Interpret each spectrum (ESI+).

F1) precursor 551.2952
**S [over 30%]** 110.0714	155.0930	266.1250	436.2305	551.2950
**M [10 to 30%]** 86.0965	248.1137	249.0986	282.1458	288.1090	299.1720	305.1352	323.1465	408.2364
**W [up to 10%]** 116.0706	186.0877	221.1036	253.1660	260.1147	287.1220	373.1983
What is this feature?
C24H39N8O7+; most likely C24H38N8O7 as [M+H]+. No structure assigned. Class: Polypeptides. RT = 94 s.
Peak assignments: 86.0965: C5H12N+; 110.0714: C5H8N3+; 116.0706: C5H10NO2+; 155.0930: C6H11N4O+; 186.0877: C7H12N3O3+; 221.1036: C10H13N4O2+; 249.0986: C11H13N4O3+; 260.1147: C12H14N5O2+; 266.1250: C11H16N5O3+; 287.1220: C8H15N8O4+; 323.1465: C13H19N6O4+; 408.2364: C18H30N7O4+ (C6H9NO3 lost); 436.2305: C19H30N7O5+ (C5H9NO2 lost); 551.2950: precursor
Ranked candidates for C24H38N8O7 [M+H]+: CCC(C)C(NC(=O)CNC(=O)C(CCC(N)=O)NC(=O)C(N)Cc1cnc[nH]1)C(=O)N1CCCC1C(=O)O (in silico), p=0.07; CC(C)CC(NC(=O)CNC(=O)C(CCC(N)=O)NC(=O)C(N)Cc1cnc[nH]1)C(=O)N1CCCC1C(=O)O (in silico), p=0.05; none of these, p=0.88

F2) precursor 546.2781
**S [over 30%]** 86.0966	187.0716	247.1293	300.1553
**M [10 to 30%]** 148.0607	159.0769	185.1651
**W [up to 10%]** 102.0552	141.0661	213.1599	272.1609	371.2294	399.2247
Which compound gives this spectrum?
C23H40N5O10+; most likely C23H39N5O10 as [M+H]+. No structure assigned. RT = 100 s.
Peak assignments: 86.0966: C5H12N+; 141.0661: C6H9N2O2+; 148.0607: C5H10NO4+; 159.0769: C6H11N2O3+; 185.1651: C10H21N2O+; 187.0716: C7H11N2O4+; 213.1599: C11H21N2O2+; 247.1293: C10H19N2O5+; 272.1609: C12H22N3O4+; 300.1553: C13H22N3O5+; 399.2247: C18H31N4O6+ (C5H9NO4 lost)

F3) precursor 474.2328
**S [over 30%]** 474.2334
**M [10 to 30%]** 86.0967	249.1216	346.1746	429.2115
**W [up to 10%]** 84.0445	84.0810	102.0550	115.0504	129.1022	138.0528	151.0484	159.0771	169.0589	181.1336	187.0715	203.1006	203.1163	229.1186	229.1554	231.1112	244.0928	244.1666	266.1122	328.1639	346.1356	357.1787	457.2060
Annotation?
C21H33N5NaO6+; most likely C21H33N5O6 as [M+Na]+. No structure assigned. RT = 96 s.
Peak assignments: 84.0445: C4H6NO+; 84.0810: C5H10N+; 86.0967: C5H12N+; 102.0550: C4H8NO2+; 115.0504: C4H7N2O2+; 129.1022: C6H13N2O+; 138.0528: C5H9NNaO2+; 151.0484: C5H8N2NaO2+; 159.0771: C6H11N2O3+; 169.0589: C5H10N2NaO3+; 181.1336: C10H17N2O+; 187.0715: C7H11N2O4+; 203.1006: C6H16N2NaO4+; 203.1163: C10H16N2NaO+; 229.1186: C10H17N2O4+; 229.1554: C11H21N2O3+; 231.1112: C11H16N2NaO2+; 244.0928: C9H14N3O5+; 249.1216: C11H18N2NaO3+; 266.1122: C10H17N3NaO4+; 328.1639: C16H23N3NaO3+ (C5H10N2O3 lost); 346.1746: C16H25N3NaO4+ (C5H8N2O2 lost); 429.2115: C20H30N4NaO5+ (CH3NO lost); 457.2060: C21H30N4NaO6+ (NH3 lost); 474.2334: precursor

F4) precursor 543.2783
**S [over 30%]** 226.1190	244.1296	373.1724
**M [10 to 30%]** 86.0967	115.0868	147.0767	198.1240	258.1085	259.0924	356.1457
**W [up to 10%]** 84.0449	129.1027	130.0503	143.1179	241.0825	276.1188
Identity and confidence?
C23H39N6O9+; most likely C23H38N6O9 as [M+H]+. No structure assigned. RT = 100 s.
Peak assignments: 84.0449: C4H6NO+; 86.0967: C5H12N+; 115.0868: C5H11N2O+; 130.0503: C5H8NO3+; 143.1179: C7H15N2O+; 147.0767: C5H11N2O3+; 198.1240: C9H16N3O2+; 226.1190: C10H16N3O3+; 244.1296: C10H18N3O4+; 258.1085: C10H16N3O5+; 259.0924: C10H15N2O6+; 276.1188: C10H18N3O6+; 356.1457: C15H22N3O7+ (C8H17N3O2 lost); 373.1724: C15H25N4O7+ (C8H14N2O2 lost)
Ranked candidates for C23H38N6O9 [M+H]+: CCC(C)C(NC(=O)CN)C(=O)N1CCCC1C(=O)NC(CCC(N)=O)C(=O)NC(CCC(=O)O)C(=O)O (in silico), p=0.12; CC(C)CC(NC(=O)CN)C(=O)N1CCCC1C(=O)NC(CCC(N)=O)C(=O)NC(CCC(=O)O)C(=O)O (in silico), p=0.09; none of these, p=0.79

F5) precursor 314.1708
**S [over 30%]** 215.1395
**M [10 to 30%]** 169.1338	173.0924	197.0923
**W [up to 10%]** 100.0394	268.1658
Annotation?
Composition C14H24N3O5+; not identified further. RT = 96 s.
Peak assignments: 100.0394: C4H6NO2+; 169.1338: C9H17N2O+ (C5H7NO4 lost); 173.0924: C7H13N2O3+ (C7H11NO2 lost); 197.0923: C9H13N2O3+ (C5H11NO2 lost); 215.1395: C10H19N2O3+ (C4H5NO2 lost); 268.1658: C13H22N3O3+ (CH2O2 lost)

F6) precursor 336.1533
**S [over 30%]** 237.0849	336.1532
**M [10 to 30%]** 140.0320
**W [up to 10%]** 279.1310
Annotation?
C14H23N3NaO5+; most likely C14H23N3O5 as [M+Na]+. No structure assigned. RT = 97 s.
Peak assignments: 140.0320: C4H7NNaO3+ (C10H16N2O2 lost); 237.0849: C9H14N2NaO4+ (C5H9NO lost); 336.1532: precursor

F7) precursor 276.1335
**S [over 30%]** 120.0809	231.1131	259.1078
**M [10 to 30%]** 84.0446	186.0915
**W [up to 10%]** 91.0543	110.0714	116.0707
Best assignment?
Composition C14H18N3O3+; not identified further. Class: Carboxylic acids and derivatives. RT = 95 s.
Peak assignments: 84.0446: C4H6NO+ (C10H12N2O2 lost); 91.0543: C7H7+ (C7H11N3O3 lost); 110.0714: C5H8N3+ (C9H10O3 lost); 116.0707: C5H10NO2+ (C9H8N2O lost); 120.0809: C8H10N+ (C6H8N2O3 lost); 186.0915: C12H12NO+ (C2H6N2O2 lost); 231.1131: C13H15N2O2+ (CH3NO lost); 259.1078: C14H15N2O3+ (NH3 lost)
Ranked candidates for C14H17N3O3 [M+H]+: Cyclo(S-Phe-S-Gln), NC(=O)CCC1NC(=O)C(Cc2ccccc2)NC1=O, p=0.30; none of these, p=0.70

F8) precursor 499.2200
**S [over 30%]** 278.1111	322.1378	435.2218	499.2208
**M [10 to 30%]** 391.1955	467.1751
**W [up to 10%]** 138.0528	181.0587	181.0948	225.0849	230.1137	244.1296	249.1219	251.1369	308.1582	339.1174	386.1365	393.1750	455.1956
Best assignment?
C20H36N4NaO7S+; most likely C20H36N4O7S as [M+Na]+. No structure assigned. Class: Polypeptides. RT = 96 s.
Peak assignments: 138.0528: C5H9NNaO2+; 181.0587: C6H10N2NaO3+; 181.0948: C7H14N2NaO2+; 225.0849: C8H14N2NaO4+; 244.1296: C10H18N3O4+; 249.1219: C11H18N2NaO3+; 251.1369: C11H20N2NaO3+; 278.1111: C11H17N3NaO4+; 322.1378: C13H21N3NaO5+ (C7H15NO2S lost); 386.1365: C14H25N3NaO6S+ (C6H11NO lost); 391.1955: C17H28N4NaO5+ (C3H8O2S lost); 435.2218: C19H32N4NaO6+ (CH4OS lost); 499.2208: precursor

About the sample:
Species: Bacillus
MS platform: Q Exactive
Setting: 30 C incubation
Medium: M solid medium
Strain: 6639
Project: Bacillus 6639
